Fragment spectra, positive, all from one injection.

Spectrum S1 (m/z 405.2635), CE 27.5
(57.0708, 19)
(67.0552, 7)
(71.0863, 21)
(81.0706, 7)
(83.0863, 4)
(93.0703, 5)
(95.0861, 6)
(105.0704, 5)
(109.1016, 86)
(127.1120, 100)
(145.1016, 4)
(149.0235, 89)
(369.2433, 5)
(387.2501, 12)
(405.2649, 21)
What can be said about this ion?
Main product ions: 149.0235 C8H5O3+, 127.1120 C8H15O+, 109.1016 C8H13+. Ion C24H37O5+, likely [M+H]+ of C24H36O5; structure open. Likely class: Benzene and substituted derivatives. Confidence 0.94.

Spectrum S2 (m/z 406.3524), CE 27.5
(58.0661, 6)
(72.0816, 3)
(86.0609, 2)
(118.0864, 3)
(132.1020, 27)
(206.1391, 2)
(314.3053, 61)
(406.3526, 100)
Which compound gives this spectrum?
Fragment formulas: 314.3053 C19H40NO2+, 132.1020 C6H14NO2+. Ion formula C22H48NO5+; adduct and structure open. Confidence 0.99.

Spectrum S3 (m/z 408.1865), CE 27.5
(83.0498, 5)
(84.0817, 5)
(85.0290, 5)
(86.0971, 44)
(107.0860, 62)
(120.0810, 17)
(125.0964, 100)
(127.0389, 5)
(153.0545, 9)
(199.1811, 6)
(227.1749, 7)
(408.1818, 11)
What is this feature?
Main product ions: 153.0545 C8H9O3+, 125.0964 C8H13O+, 107.0860 C8H11+, 85.0290 C4H5O2+. Ion formula C17H30NO10+; adduct and structure open. Confidence 0.99.

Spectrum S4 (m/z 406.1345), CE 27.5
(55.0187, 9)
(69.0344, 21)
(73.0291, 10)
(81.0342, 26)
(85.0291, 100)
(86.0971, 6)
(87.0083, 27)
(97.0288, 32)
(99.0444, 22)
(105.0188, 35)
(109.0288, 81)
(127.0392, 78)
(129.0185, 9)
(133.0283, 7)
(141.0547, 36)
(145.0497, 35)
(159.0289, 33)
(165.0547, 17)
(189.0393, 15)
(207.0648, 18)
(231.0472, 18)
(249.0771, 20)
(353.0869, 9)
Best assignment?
Main product ions: 109.0288 C6H5O2+, 85.0291 C4H5O2+. Ion formula C16H24NO11+; adduct and structure open. Likely class: Organooxygen compounds. Confidence 0.99.

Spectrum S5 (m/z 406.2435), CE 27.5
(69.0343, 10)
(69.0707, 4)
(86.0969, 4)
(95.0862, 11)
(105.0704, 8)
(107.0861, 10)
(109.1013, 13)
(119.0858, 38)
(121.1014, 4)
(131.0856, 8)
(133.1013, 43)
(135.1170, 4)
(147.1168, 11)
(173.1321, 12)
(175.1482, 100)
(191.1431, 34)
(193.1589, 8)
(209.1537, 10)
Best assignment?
Fragment formulas: 175.1482 C13H19+, 133.1013 C10H13+. Ion C19H36NO8+, likely [M+NH4]+ of C19H32O8; structure open. Confidence 0.97.

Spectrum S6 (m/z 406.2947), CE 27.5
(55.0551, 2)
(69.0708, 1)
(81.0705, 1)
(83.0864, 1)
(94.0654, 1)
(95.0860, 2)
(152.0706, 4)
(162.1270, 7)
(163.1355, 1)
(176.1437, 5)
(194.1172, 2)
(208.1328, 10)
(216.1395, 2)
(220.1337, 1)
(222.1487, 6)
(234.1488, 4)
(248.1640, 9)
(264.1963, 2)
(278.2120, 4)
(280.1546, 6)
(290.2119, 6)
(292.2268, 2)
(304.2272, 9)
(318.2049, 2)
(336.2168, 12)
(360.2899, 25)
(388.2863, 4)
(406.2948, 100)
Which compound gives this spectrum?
Fragment formulas: 360.2899 C23H38NO2+, 336.2168 C19H30NO4+, 208.1328 C12H18NO2+. Ion C24H40NO4+, likely [M+H]+ of C24H39NO4; structure open. Confidence 0.70.

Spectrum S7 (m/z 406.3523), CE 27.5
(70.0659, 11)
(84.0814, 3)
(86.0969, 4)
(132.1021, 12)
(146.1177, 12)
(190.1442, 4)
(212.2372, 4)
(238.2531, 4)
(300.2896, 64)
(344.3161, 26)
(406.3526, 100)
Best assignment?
Fragment formulas: 344.3161 C20H42NO3+, 300.2896 C18H38NO2+, 212.2372 C14H30N+, 146.1177 C7H16NO2+, 132.1021 C6H14NO2+, 70.0659 C4H8N+. Ion formula C22H48NO5+; adduct and structure open. Confidence 0.99.

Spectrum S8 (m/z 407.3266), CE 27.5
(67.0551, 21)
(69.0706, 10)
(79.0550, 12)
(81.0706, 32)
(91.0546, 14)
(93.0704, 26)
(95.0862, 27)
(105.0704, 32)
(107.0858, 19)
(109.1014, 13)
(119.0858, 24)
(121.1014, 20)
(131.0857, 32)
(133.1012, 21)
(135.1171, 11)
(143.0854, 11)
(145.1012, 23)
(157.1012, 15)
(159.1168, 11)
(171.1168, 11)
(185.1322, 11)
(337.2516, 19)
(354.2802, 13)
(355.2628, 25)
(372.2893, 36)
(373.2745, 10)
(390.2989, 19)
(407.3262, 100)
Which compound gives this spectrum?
Fragment formulas: 372.2893 C24H38NO2+, 131.0857 C10H11+, 105.0704 C8H9+. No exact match. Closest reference: 12-Ketolithocholic acid, CC(CCC(=O)O)C1CCC2C3CCC4CC(O)CCC4(C)C3CC(=O)C12C ([M+NH4]+ 408.3108), shifted by -0.9840 (+HN -O). Likely C24H39NO3, observed as [M+NH4]+. Probably O replaced by NH (such as acid to amide); the site is not known. The formula is firmer than the structure.

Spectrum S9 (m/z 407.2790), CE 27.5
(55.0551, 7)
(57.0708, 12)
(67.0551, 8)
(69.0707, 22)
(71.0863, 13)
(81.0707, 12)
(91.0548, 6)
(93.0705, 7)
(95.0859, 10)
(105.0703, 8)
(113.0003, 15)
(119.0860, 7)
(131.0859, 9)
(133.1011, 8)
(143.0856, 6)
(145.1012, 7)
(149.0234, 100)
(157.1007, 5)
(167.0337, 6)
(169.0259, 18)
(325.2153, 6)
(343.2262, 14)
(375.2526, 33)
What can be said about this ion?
Peaks explained: 375.2526 C23H35O4+, 343.2262 C22H31O3+, 149.0234 C8H5O3+, 69.0707 C5H9+. Ion C24H39O5+, likely [M+H]+ of C24H38O5; structure open. Confidence 1.00.
Candidates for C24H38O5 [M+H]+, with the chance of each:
Alfaprostol, COC(=O)CCCC=CCC1C(O)CC(O)C1C#CC(O)CCC1CCCCC1, p=30%
CCCCCCCCOC(=O)c1ccccc1C(=O)OCCCCCCCCO (in silico), p=6%
other, p=64%

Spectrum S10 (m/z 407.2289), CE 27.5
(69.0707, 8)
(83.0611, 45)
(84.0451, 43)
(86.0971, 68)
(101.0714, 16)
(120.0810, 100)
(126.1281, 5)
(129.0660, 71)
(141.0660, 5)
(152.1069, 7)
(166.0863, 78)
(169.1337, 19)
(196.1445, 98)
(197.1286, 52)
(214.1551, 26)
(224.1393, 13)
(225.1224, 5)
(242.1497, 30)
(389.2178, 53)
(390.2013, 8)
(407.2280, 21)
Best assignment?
Assigned ions: 196.1445 C10H18N3O+, 120.0810 C8H10N+. Ion C20H31N4O5+, likely [M+H]+ of C20H30N4O5; structure open. Likely class: Polypeptides. Confidence 0.99.
Candidates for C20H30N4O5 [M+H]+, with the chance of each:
Gln-Leu-Phe, CC(C)CC(NC(=O)C(N)CCC(N)=O)C(=O)NC(Cc1ccccc1)C(=O)O, p=43%
Gln-Ile-Phe, CCC(C)C(NC(=O)C(N)CCC(N)=O)C(=O)NC(Cc1ccccc1)C(=O)O, p=12%
other, p=45%

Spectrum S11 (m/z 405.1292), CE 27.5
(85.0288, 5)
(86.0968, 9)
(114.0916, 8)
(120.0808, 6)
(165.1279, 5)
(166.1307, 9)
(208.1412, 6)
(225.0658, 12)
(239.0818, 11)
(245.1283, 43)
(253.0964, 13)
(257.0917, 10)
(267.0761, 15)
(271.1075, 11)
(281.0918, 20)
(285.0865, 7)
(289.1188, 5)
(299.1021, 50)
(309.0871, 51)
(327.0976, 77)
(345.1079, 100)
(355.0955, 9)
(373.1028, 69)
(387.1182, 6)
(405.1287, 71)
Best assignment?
Fragment formulas: 373.1028 C18H17N2O7+, 345.1079 C17H17N2O6+, 327.0976 C17H15N2O5+, 309.0871 C17H13N2O4+, 299.1021 C16H15N2O4+, 245.1283 C14H17N2O2+. Ion C19H21N2O8+, likely [M+H]+ of C19H20N2O8; structure open. Confidence 0.84.

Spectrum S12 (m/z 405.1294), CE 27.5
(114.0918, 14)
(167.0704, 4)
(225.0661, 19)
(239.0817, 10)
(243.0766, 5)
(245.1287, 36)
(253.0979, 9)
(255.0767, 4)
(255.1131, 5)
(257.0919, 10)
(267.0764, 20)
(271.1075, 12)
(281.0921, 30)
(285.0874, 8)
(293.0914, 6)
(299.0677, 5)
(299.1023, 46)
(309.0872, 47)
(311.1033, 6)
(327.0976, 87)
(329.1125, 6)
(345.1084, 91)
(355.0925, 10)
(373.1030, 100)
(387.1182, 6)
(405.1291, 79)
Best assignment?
Assigned ions: 373.1030 C18H17N2O7+, 345.1084 C17H17N2O6+, 327.0976 C17H15N2O5+, 309.0872 C17H13N2O4+, 299.1023 C16H15N2O4+, 245.1287 C14H17N2O2+. Ion C19H21N2O8+, likely [M+H]+ of C19H20N2O8; structure open. Confidence 0.84.

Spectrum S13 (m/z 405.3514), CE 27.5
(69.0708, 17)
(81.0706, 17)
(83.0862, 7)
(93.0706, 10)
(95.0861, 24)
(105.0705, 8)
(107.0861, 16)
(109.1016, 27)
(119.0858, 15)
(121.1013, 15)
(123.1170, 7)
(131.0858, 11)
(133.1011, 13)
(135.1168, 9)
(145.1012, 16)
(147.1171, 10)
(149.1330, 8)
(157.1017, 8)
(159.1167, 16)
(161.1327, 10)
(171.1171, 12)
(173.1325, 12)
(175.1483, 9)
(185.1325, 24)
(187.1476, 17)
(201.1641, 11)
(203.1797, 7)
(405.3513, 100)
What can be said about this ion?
Peaks explained: 187.1476 C14H19+, 185.1325 C14H17+, 109.1016 C8H13+, 95.0861 C7H11+, 81.0706 C6H9+, 69.0708 C5H9+. Ion formula C30H45+; adduct and structure open. Confidence 0.98.
Candidates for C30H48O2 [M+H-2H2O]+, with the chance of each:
Ganodermadiol, CC(=CCCC(C)C1CCC2(C)C3=CCC4C(C)(CCC(O)C4(C)C)C3=CCC12C)CO, p=11%
other, p=89%

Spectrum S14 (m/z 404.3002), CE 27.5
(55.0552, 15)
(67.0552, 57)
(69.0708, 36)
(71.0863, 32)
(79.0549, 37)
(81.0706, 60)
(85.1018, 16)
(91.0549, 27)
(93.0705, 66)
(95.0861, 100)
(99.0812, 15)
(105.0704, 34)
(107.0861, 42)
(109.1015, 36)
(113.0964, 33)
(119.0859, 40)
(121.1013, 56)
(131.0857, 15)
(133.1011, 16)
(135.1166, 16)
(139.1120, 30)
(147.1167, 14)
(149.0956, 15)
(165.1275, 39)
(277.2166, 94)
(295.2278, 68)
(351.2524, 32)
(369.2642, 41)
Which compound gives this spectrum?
Assigned ions: 295.2278 C18H31O3+, 277.2166 C18H29O2+, 95.0861 C7H11+, 93.0705 C7H9+. Ion C21H42NO6+, likely [M+NH4]+ of C21H38O6; structure open. Confidence 0.97.

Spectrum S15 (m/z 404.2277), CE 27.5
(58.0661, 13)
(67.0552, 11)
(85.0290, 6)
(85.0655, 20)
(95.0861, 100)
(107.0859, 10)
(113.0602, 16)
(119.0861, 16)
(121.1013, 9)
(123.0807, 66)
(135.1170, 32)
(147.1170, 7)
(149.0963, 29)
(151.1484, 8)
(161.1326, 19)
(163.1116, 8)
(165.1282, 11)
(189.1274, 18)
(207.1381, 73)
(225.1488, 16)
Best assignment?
Assigned ions: 207.1381 C13H19O2+, 135.1170 C10H15+, 123.0807 C8H11O+, 95.0861 C7H11+. Ion C19H34NO8+, likely [M+NH4]+ of C19H30O8; structure open. Confidence 0.97.

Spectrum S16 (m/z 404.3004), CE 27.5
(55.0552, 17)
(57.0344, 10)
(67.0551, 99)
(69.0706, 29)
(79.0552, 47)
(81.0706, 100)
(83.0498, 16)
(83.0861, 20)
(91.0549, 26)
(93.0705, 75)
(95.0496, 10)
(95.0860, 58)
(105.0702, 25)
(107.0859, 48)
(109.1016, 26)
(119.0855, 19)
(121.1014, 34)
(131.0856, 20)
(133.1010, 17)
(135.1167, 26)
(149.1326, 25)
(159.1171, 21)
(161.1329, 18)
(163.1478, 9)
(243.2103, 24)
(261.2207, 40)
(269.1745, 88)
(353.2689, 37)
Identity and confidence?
Assigned ions: 107.0859 C8H11+, 95.0860 C7H11+, 93.0705 C7H9+, 81.0706 C6H9+, 79.0552 C6H7+, 67.0551 C5H7+. Ion C21H42NO6+, likely [M+NH4]+ of C21H38O6; structure open. Confidence 0.92.

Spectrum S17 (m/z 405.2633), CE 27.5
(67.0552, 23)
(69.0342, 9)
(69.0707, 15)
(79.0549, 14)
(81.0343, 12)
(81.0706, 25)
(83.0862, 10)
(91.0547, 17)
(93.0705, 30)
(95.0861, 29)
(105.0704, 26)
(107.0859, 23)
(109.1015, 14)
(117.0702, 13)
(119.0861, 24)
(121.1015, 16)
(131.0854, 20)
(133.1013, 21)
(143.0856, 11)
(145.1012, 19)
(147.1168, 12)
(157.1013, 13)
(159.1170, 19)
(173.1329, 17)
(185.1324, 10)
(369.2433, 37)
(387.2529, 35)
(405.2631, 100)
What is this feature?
Main product ions: 387.2529 C24H35O4+, 369.2433 C24H33O3+, 95.0861 C7H11+, 93.0705 C7H9+. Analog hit: Bufalin | CC12CCC(O)CC1CCC1C2CCC2(C)C(c3ccc(=O)oc3)CCC12O | [M+H]+ | delta +18.0106 | +H2O. Ion formula C24H37O5+. Probably water added: a hydrated form, or a less dehydrated ion of the same compound; the site is not known. The scaffold is a hypothesis.

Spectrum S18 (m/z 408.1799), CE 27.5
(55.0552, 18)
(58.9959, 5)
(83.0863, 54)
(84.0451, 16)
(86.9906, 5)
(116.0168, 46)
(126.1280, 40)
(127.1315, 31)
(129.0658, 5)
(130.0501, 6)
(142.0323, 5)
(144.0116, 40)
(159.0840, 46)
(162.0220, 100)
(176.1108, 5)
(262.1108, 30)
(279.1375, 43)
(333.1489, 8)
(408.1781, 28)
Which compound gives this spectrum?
Fragment formulas: 162.0220 C5H8NO3S+, 159.0840 C8H15OS+, 116.0168 C4H6NOS+, 83.0863 C6H11+. Ion C16H30N3O7S+, likely [M+H]+ of C16H29N3O7S; structure open. Likely class: Carboxylic acids and derivatives. Confidence 0.97.
Candidates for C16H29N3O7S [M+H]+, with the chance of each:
CCCC(CCO)SCC(NC(=O)CCC(N)C(=O)O)C(=O)NCC(=O)O, p=30%
other, p=70%

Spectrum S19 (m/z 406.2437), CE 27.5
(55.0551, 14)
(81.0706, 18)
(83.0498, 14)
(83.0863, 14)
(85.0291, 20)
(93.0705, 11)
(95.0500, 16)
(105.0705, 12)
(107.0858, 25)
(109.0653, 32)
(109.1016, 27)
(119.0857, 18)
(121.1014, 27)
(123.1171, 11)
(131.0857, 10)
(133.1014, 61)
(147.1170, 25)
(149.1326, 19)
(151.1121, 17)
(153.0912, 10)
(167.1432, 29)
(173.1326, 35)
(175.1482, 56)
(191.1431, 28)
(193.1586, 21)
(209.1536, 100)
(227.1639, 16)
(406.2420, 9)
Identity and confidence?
Main product ions: 209.1536 C13H21O2+, 175.1482 C13H19+, 133.1014 C10H13+. Ion C19H36NO8+, likely [M+NH4]+ of C19H32O8; structure open. Likely class: Prenol lipids. Confidence 0.98.

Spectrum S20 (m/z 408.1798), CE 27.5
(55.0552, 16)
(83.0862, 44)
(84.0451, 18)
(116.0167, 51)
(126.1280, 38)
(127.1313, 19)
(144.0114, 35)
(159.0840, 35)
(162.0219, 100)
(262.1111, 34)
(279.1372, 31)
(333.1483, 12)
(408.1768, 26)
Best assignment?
Fragment formulas: 162.0219 C5H8NO3S+, 116.0167 C4H6NOS+, 83.0862 C6H11+. Ion C16H30N3O7S+, likely [M+H]+ of C16H29N3O7S; structure open. Likely class: Carboxylic acids and derivatives. Confidence 0.97.
Candidates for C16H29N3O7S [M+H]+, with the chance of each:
CCCC(CCO)SCC(NC(=O)CCC(N)C(=O)O)C(=O)NCC(=O)O, p=30%
other, p=70%

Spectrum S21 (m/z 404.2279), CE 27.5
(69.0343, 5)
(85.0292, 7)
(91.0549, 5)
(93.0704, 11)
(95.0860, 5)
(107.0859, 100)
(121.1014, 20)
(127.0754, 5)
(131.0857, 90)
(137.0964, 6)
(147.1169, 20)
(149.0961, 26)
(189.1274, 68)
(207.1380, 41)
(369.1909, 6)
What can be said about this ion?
Main product ions: 131.0857 C10H11+, 107.0859 C8H11+. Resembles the [M+NH4]+ spectrum of a known compound (CC(=O)CCC1=C(C)C(OC2OC(CO)C(O)C(O)C2O)C(O)CC1(C)C, m/z 406.2435); the precursor differs by -H2. So [M+NH4]+ of C19H30O8. Treat the relationship as a lead only.

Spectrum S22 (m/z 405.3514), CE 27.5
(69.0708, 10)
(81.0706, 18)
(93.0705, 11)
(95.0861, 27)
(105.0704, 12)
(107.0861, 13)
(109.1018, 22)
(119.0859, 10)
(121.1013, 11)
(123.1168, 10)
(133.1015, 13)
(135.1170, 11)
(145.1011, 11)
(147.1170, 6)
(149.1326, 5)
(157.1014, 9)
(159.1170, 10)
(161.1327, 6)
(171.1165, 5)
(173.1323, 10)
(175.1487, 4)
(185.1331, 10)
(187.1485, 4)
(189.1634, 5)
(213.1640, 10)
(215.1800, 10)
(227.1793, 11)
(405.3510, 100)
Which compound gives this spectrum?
Fragments: 109.1018 C8H13+, 95.0861 C7H11+. Ion formula C30H45+; adduct and structure open. Confidence 0.98.
Candidates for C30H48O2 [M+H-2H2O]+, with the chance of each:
Ganodermadiol, CC(=CCCC(C)C1CCC2(C)C3=CCC4C(C)(CCC(O)C4(C)C)C3=CCC12C)CO, p=11%
other, p=89%

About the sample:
Organism listed for the study: Astragalus membranaceus
Instrument: Q Exactive
Data set: Reference metabolome of Astragalus membranaceus, several tissues, redundant spectra removed
